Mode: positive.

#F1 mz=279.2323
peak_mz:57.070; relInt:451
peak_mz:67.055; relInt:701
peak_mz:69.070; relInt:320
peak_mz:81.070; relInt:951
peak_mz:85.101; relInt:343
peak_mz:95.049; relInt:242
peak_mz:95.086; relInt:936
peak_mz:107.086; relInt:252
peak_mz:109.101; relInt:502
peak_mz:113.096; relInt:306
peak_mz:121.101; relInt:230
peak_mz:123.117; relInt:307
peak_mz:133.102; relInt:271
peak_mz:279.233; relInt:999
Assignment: Assigned ions: 109.101 C8H13+, 95.086 C7H11+, 85.101 C6H13+, 81.070 C6H9+, 67.055 C5H7+, 57.070 C4H9+. Composition C18H31O2+; not identified further. RT 5.1 min.

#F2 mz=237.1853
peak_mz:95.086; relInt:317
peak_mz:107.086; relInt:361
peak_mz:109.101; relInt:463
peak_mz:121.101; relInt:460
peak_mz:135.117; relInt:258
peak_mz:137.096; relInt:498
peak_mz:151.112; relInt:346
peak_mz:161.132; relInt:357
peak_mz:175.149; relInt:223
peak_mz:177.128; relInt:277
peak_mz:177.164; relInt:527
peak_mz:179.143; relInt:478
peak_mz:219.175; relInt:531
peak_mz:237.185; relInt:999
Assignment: Assigned ions: 219.175 C15H23O+, 179.143 C12H19O+, 177.164 C13H21+, 137.096 C9H13O+. Composition C15H25O2+; not identified further. Likely class: Prenol lipids. RT 5.1 min.

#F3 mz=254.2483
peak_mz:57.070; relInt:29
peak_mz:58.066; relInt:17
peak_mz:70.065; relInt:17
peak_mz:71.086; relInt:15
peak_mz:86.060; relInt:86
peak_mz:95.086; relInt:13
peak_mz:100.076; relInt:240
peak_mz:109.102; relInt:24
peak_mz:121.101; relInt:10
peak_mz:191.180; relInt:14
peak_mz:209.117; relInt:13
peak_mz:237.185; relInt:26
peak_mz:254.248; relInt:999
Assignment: Fragment formulas: 100.076 C5H10NO+, 86.060 C4H8NO+, 57.070 C4H9+. Composition C16H32NO+; not identified further. RT 5.2 min.

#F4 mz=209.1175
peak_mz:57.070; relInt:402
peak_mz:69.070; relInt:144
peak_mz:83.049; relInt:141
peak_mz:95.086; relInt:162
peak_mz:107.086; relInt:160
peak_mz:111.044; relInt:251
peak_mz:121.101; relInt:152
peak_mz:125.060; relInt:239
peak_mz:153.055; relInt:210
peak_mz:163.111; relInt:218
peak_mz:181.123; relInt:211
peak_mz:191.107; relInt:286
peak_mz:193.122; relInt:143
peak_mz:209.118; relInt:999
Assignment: Fragments: 191.107 C12H15O2+, 125.060 C7H9O2+, 111.044 C6H7O2+, 57.070 C4H9+. Composition C12H17O3+; not identified further. RT 5.2 min.

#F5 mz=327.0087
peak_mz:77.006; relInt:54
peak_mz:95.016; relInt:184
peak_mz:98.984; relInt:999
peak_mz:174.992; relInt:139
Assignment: Composition C9H19Cl3O4P+; not identified further. RT 5.3 min.

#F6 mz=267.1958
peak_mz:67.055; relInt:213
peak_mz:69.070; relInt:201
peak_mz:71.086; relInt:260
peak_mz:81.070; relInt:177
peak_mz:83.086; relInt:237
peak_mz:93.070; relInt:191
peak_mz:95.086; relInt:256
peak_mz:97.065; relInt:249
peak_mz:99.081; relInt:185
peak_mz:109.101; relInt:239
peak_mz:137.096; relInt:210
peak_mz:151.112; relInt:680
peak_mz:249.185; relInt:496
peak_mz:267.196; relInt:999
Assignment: Main product ions: 249.185 C16H25O2+, 151.112 C10H15O+, 71.086 C5H11+. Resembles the [M+H]+ spectrum of FA 18:3;O (m/z 295.2268); the precursor differs by -C2H4. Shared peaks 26, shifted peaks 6. Formula C16H26O3, [M+H]+. Probably C2H4 fewer (chain two carbons shorter); the site is not known. The link is tentative. RT 5.4 min.

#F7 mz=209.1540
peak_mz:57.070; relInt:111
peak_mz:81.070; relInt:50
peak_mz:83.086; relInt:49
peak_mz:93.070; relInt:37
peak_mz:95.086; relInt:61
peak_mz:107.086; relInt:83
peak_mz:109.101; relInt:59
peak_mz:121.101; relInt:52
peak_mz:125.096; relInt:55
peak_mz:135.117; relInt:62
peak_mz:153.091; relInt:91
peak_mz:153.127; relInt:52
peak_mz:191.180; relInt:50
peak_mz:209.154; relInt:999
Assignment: Peaks explained: 153.091 C9H13O2+, 135.117 C10H15+, 109.101 C8H13+, 107.086 C8H11+, 95.086 C7H11+, 57.070 C4H9+. Composition C13H21O2+; not identified further. RT 5.4 min.

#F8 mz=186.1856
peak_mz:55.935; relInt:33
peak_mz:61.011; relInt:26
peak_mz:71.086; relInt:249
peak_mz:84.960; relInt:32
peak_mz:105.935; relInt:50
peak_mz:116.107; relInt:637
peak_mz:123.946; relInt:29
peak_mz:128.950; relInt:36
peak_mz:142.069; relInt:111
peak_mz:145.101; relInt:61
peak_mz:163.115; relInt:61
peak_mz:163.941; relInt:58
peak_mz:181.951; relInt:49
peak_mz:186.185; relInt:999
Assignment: Main product ions: 116.107 C6H14NO+, 71.086 C5H11+. C11H24NO+; most likely C11H23NO as [M+H]+. No structure assigned. RT 5.4 min.
Ranked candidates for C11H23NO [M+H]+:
  CCC(C)CNC(=O)C(C)C(C)C (in silico) 0.14
  3-methyl-N-(2-methylbutyl)pentanamide, CCC(C)CNC(=O)CC(C)CC 0.04
  other 0.82

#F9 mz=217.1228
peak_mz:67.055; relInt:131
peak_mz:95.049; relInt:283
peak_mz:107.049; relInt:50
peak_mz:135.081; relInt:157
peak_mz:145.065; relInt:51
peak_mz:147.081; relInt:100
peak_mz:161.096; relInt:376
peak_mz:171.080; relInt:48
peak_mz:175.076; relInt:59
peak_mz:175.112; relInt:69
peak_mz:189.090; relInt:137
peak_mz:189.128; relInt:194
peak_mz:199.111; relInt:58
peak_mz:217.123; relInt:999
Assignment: Main product ions: 189.128 C13H17O+, 189.090 C12H13O2+, 161.096 C11H13O+, 135.081 C9H11O+, 95.049 C6H7O+, 67.055 C5H7+. Composition C14H17O2+; not identified further. RT 5.4 min.

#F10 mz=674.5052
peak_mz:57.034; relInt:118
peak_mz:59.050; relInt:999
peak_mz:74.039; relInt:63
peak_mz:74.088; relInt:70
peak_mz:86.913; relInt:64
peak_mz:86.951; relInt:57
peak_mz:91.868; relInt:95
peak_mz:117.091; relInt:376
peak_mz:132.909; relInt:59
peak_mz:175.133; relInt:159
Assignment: Assigned ions: 175.133 C9H19O3+, 117.091 C6H13O2+, 59.050 C3H7O+, 57.034 C3H5O+. C33H68O12, seen as [M+NH4]+; assigned to PPG (11), CC(O)COC(C)COC(C)COC(C)COC(C)COC(C)COC(C)COC(C)COC(C)COC(C)COC(C)CO. RT 5.5 min.
Ranked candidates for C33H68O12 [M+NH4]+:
  PPG (11), CC(O)COC(C)COC(C)COC(C)COC(C)COC(C)COC(C)COC(C)COC(C)COC(C)COC(C)CO 0.91
  other 0.09

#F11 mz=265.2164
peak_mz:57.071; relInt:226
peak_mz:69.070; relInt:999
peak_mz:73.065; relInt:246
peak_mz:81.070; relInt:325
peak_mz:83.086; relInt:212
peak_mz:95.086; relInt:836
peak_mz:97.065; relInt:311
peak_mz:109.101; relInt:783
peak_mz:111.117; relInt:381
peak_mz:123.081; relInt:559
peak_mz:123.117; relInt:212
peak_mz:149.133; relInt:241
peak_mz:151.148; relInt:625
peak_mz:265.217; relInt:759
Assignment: Main product ions: 151.148 C11H19+, 123.081 C8H11O+, 111.117 C8H15+, 109.101 C8H13+, 95.086 C7H11+, 69.070 C5H9+. Composition C17H29O2+; not identified further. RT 5.6 min.

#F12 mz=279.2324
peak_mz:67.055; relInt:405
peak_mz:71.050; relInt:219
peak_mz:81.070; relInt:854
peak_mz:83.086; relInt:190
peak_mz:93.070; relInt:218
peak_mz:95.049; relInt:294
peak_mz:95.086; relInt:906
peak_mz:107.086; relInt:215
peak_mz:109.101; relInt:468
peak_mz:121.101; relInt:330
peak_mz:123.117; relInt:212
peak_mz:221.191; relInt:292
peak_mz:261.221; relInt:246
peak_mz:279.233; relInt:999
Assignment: Assigned ions: 95.086 C7H11+, 81.070 C6H9+. Composition C18H31O2+; not identified further. Likely class: Fatty Acyls. RT 5.6 min.

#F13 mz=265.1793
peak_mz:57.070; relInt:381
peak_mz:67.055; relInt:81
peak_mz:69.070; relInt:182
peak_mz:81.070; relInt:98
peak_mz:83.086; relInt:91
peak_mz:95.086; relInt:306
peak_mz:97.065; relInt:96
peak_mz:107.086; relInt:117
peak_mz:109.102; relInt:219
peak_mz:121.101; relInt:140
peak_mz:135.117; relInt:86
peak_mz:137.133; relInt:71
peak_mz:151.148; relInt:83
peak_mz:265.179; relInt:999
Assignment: Fragments: 95.086 C7H11+, 57.070 C4H9+. Composition C16H25O3+; not identified further. RT 5.7 min.

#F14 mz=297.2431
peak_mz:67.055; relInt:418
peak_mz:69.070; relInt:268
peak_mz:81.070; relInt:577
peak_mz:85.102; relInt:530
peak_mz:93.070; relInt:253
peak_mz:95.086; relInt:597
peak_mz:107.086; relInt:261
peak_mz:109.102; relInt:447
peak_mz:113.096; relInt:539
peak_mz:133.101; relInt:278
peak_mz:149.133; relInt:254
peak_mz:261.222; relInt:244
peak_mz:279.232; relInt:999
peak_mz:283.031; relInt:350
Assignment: Assigned ions: 279.232 C18H31O2+, 95.086 C7H11+, 81.070 C6H9+. Composition C18H33O3+; not identified further. RT 5.7 min.

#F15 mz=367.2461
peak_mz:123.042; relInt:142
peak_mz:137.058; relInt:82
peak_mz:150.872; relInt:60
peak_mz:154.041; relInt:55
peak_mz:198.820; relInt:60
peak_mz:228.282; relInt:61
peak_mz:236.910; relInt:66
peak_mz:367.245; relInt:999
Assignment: No annotation. RT 5.8 min.

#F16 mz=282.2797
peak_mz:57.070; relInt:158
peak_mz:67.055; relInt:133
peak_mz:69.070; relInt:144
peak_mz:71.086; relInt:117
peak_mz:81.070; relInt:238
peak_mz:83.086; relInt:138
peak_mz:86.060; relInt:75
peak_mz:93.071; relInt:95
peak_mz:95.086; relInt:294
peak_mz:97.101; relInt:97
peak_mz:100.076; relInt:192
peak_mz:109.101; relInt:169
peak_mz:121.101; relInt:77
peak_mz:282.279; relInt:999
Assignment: Composition C18H36NO+; not identified further. RT 5.8 min.

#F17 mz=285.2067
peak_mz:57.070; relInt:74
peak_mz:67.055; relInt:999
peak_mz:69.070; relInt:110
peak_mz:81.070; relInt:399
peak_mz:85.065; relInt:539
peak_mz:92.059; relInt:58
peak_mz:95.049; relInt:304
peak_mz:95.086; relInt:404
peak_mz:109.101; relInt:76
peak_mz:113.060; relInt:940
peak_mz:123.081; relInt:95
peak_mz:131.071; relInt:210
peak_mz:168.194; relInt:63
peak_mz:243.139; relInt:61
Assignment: Assigned ions: 113.060 C6H9O2+, 95.086 C7H11+, 95.049 C6H7O+, 85.065 C5H9O+, 81.070 C6H9+, 67.055 C5H7+. Composition C16H29O4+; not identified further. RT 5.9 min.

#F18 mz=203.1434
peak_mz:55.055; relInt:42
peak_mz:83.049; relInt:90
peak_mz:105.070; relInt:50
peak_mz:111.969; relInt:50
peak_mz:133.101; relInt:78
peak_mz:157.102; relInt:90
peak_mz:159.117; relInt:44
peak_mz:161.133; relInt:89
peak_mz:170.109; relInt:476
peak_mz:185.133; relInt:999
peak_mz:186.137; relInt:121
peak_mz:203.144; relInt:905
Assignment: Peaks explained: 185.133 C14H17+, 157.102 C12H13+. Composition C14H19O+; not identified further. RT 5.9 min.

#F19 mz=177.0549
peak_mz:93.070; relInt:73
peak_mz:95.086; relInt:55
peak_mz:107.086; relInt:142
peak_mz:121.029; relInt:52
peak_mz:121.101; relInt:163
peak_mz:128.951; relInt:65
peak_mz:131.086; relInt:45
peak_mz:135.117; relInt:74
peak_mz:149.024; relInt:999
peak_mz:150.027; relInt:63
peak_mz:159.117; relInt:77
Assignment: Assigned ions: 149.024 C8H5O3+, 121.029 C7H5O2+, 93.070 C7H9+. Composition C10H9O3+; not identified further. RT 6.0 min.

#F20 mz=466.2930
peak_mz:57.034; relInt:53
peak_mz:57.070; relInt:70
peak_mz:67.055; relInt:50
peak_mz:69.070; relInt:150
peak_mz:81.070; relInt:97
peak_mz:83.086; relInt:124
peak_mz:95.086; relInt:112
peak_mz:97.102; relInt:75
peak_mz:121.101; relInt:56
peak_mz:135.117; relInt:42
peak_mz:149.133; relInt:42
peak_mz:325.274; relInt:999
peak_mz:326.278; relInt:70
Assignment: Fragments: 325.274 C20H37O3+, 69.070 C5H9+. Level 3: LPE 17:1 | C22H44NO7P | [M+H]+. RT 6.0 min.

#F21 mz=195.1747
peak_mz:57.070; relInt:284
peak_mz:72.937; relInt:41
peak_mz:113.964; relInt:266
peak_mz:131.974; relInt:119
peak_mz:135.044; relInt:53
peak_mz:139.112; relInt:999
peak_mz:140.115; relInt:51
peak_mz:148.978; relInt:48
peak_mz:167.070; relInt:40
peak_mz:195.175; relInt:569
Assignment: Fragments: 139.112 C9H15O+, 57.070 C4H9+. C13H23O+; most likely C13H22O as [M+H]+. No structure assigned. RT 6.1 min.

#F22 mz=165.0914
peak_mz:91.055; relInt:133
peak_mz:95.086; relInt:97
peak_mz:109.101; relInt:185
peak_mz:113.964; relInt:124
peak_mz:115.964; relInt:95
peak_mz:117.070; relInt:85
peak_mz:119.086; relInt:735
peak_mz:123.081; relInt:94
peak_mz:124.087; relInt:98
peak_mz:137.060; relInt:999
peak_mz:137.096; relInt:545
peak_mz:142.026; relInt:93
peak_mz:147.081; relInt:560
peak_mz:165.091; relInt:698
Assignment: Assigned ions: 147.081 C10H11O+, 137.096 C9H13O+, 137.060 C8H9O2+, 119.086 C9H11+, 109.101 C8H13+, 91.055 C7H7+. Composition C10H13O2+; not identified further. May be an in-source fragment. RT 6.1 min.

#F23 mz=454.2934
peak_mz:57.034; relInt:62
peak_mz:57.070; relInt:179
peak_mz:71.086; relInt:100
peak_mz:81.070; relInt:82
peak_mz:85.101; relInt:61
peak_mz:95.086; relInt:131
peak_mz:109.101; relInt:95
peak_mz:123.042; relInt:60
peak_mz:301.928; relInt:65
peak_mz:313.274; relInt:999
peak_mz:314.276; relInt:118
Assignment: Fragments: 313.274 C19H37O3+, 57.070 C4H9+. Level 3: LPE 16:0 | C21H44NO7P | [M+H]+. RT 6.1 min.

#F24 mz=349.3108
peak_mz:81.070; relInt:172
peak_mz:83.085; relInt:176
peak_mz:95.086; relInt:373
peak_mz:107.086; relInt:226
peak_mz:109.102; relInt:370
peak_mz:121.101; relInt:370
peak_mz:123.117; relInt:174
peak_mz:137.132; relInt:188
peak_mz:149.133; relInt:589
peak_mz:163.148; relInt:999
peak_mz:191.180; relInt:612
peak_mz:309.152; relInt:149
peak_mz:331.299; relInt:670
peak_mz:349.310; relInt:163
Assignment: Composition C23H41O2+; not identified further. RT 6.2 min.

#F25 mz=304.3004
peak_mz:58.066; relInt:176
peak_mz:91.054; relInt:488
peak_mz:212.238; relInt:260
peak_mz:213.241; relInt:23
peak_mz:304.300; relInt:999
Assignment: Peaks explained: 212.238 C14H30N+, 91.054 C7H7+, 58.066 C3H8N+. Benzododecinium, CCCCCCCCCCCC[N+](C)(C)Cc1ccccc1 or a close isomer (C21H38N, [M]+). Likely class: Benzene and substituted derivatives. RT 6.2 min.
Ranked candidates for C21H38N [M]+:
  Benzododecinium, CCCCCCCCCCCC[N+](C)(C)Cc1ccccc1 0.97
  other 0.03

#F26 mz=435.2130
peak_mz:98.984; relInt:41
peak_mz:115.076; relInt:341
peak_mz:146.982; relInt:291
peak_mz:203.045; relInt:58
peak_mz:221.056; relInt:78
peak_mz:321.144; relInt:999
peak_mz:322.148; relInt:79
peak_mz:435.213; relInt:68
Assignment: C18H37NaO8P+; most likely C18H37O8P as [M+Na]+. No structure assigned. RT 6.2 min.
Ranked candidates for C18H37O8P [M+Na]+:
  bis(2-butoxyethyl) 2-(4-oxobutoxy)ethyl phosphate, CCCCOCCOP(=O)(OCCOCCCC)OCCOCCCC=O 0.11
  CCCCOCCOP(=O)(OCCOCCCC)OCCOC(=O)CCC (in silico) 0.08
  CCCCOCCOP(=O)(OCCOCCCC)OCCOC(=O)C(C)C (in silico) 0.03
  other 0.78

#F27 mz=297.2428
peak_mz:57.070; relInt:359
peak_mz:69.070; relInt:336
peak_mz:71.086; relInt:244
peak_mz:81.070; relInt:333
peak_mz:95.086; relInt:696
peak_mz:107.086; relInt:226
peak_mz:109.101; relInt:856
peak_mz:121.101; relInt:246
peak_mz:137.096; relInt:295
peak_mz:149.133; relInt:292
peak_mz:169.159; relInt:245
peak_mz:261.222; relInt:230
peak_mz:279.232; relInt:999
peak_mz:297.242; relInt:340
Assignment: Fragment formulas: 279.232 C18H31O2+, 109.101 C8H13+, 95.086 C7H11+, 57.070 C4H9+. Composition C18H33O3+; not identified further. RT 6.2 min.

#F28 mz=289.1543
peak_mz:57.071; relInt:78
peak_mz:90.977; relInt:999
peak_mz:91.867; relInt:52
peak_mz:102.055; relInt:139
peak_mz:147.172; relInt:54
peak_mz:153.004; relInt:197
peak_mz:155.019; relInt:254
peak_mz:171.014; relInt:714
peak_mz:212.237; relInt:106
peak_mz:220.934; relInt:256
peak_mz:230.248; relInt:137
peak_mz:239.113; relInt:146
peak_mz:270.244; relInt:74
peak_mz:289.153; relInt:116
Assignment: Not annotated. RT 6.3 min.

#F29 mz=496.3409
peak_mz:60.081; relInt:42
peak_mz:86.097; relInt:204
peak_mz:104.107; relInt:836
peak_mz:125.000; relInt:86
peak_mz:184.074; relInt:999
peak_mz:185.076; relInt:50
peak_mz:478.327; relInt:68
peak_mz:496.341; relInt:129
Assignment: Assigned ions: 184.074 C5H15NO4P+, 125.000 C2H6O4P+, 104.107 C5H14NO+, 86.097 C5H12N+. Fragments are those of a lysophosphatidylcholine. Mass fits LPC 16:0, C24H50NO7P, as [M+H]+. Branching and the place of the chain on the backbone are not determined. RT 6.3 min.

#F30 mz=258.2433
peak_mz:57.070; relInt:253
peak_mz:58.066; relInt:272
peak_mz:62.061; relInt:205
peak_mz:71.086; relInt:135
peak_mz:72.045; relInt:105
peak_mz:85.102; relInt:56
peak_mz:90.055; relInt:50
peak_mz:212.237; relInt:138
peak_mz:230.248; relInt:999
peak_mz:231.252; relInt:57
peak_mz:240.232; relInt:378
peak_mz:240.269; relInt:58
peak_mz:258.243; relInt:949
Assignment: Peaks explained: 240.232 C15H30NO+, 230.248 C14H32NO+, 58.066 C3H8N+. C15H32NO2+; most likely C15H31NO2 as [M+H]+. No structure assigned. RT 6.3 min.
Ranked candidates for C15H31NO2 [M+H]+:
  CCCCCCCCCCCCN(C=O)CCO (in silico) 0.20
  other 0.80

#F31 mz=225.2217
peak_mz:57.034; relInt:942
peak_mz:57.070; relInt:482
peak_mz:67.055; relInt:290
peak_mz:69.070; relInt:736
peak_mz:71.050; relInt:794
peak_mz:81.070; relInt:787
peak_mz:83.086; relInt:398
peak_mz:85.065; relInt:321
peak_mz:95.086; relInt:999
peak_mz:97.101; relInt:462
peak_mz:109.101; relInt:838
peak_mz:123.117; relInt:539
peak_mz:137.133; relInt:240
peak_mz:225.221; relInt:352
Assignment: Main product ions: 109.101 C8H13+, 95.086 C7H11+, 57.034 C3H5O+. Composition C15H29O+; not identified further. RT 6.4 min.
Ranked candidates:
  pentadec-2-en-4-one, CC=CC(=O)CCCCCCCCCCC as [M+H]+ 0.08
  2-hydroxypentadecan-4-one, CCCCCCCCCCCC(=O)CC(C)O as [M+H-H2O]+ 0.04
  1-hydroxypentadecan-4-one, CCCCCCCCCCCC(=O)CCCO as [M+H-H2O]+ 0.03
  pentadec-3-en-2-one, CCCCCCCCCCCC=CC(C)=O as [M+H]+ 0.03
  other 0.82

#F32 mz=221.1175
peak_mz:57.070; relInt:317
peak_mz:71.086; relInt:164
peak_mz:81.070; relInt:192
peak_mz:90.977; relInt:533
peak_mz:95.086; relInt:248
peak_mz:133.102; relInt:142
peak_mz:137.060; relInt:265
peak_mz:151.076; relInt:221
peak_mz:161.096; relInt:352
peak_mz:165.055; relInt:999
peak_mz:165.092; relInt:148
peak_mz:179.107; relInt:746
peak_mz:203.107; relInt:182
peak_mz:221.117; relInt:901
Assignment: Assigned ions: 179.107 C11H15O2+, 165.055 C9H9O3+, 161.096 C11H13O+, 57.070 C4H9+. Composition C13H17O3+; not identified further. RT 6.4 min.

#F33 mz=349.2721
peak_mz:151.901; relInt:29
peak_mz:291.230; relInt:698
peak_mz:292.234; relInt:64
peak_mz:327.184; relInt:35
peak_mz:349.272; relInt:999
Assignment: No annotation. RT 6.5 min.

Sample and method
Instrument: Q Exactive
Method: C18 RP, positive, Q Exactive
Run type: blank
Project: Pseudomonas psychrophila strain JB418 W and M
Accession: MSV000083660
